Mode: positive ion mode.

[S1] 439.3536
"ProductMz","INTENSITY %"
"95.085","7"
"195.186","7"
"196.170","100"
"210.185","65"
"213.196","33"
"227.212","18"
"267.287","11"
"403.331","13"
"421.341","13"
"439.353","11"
Fragments: 210.185 C13H24NO+, 196.170 C12H22NO+. Ion formula C25H47N2O4+; adduct and structure open. (p = 0.94). RT 10.1 min.

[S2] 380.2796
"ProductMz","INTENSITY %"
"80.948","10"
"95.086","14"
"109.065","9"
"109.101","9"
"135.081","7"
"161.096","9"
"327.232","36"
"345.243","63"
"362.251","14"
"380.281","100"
Fragments: 345.243 C22H33O3+, 327.232 C22H31O2+, 109.101 C8H13+, 95.086 C7H11+. Ion formula C22H38NO4+; adduct and structure open. (p = 0.99). RT 10.1 min.

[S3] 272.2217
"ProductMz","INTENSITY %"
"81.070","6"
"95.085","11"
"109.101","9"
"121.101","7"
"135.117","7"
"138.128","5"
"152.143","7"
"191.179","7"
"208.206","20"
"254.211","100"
Main product ions: 254.211 C15H28NO2+, 208.206 C14H26N+. C15H30NO3+; most likely C15H29NO3 as [M+H]+. No structure assigned. (p = 0.98). RT 10.1 min.
Chance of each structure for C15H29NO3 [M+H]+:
- 15-amino-15-oxopentadecanoic acid, NC(=O)CCCCCCCCCCCCCC(=O)O (in silico) (16%)
- not listed (84%)

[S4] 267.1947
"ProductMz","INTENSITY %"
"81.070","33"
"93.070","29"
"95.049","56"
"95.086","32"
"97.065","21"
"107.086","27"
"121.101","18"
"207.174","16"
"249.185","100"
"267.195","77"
Fragments: 249.185 C16H25O2+, 95.086 C7H11+, 95.049 C6H7O+, 81.070 C6H9+. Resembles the [M+H-2H2O]+ spectrum of FA 18:2;O3 (m/z 293.2111); the precursor differs by -C2H2. That gives C16H27O3+. The formula is firmer than the structure. RT 10.1 min.

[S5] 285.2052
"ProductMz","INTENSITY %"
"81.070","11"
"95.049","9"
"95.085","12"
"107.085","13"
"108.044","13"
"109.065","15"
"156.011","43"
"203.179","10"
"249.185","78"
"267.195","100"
Main product ions: 267.195 C16H27O3+, 249.185 C16H25O2+, 109.065 C7H9O+. Ion formula C16H29O4+; adduct and structure open. (p = 1.00). RT 10.2 min.

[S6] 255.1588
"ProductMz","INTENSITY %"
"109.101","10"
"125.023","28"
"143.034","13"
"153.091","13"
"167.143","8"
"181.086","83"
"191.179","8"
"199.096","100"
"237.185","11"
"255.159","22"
Fragments: 199.096 C10H15O4+, 181.086 C10H13O3+, 143.034 C6H7O4+, 125.023 C6H5O3+. Ion formula C14H23O4+; adduct and structure open. (p = 0.99). RT 10.3 min.

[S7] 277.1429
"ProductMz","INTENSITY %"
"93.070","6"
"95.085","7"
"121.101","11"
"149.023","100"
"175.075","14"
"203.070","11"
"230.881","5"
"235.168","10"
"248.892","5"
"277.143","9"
Ion formula C16H21O4+; adduct and structure open. (p = 1.00). RT 10.3 min.

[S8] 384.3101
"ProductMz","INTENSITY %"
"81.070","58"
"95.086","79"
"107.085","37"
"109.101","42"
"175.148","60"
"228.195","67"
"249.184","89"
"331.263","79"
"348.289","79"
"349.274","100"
Assigned ions: 349.274 C22H37O3+, 348.289 C22H38NO2+, 331.263 C22H35O2+, 228.195 C13H26NO2+, 175.148 C13H19+, 95.086 C7H11+. Best ion formula, uncertain: C22H42NO4+. (p = 0.83). RT 10.3 min.

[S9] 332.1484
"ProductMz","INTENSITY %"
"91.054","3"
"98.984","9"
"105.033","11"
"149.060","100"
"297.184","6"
Assigned ions: 149.060 C9H9O2+, 105.033 C7H5O+. Best structure, with high confidence: Diethylene glycol dibenzoate, O=C(OCCOCCOC(=O)c1ccccc1)c1ccccc1 (C18H18O5, [M+NH4]+). Likely class: Benzene and substituted derivatives. (p = 0.92). RT 10.3 min.
Chance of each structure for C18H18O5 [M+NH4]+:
- Diethylene glycol dibenzoate, O=C(OCCOCCOC(=O)c1ccccc1)c1ccccc1 (92%)
- not listed (8%)

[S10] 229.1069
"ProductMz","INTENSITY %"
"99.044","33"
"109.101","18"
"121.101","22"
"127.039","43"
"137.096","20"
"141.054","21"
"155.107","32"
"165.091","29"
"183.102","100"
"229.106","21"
Main product ions: 183.102 C10H15O3+, 155.107 C9H15O2+, 127.039 C6H7O3+, 99.044 C5H7O2+. C11H17O5+; most likely C11H16O5 as [M+H]+. No structure assigned. (p = 0.94). RT 10.3 min.

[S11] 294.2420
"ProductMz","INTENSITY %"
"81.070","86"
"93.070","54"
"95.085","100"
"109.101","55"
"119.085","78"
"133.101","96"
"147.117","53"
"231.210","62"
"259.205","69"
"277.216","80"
Assigned ions: 133.101 C10H13+, 95.085 C7H11+. Ion formula C18H32NO2+; adduct and structure open. (p = 0.94). RT 10.3 min.

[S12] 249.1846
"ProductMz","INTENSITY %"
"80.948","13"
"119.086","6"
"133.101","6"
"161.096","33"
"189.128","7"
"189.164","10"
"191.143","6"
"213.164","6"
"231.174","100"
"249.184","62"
Peaks explained: 231.174 C16H23O+, 161.096 C11H13O+. Ion formula C16H25O2+; adduct and structure open. (p = 1.00). RT 10.3 min.
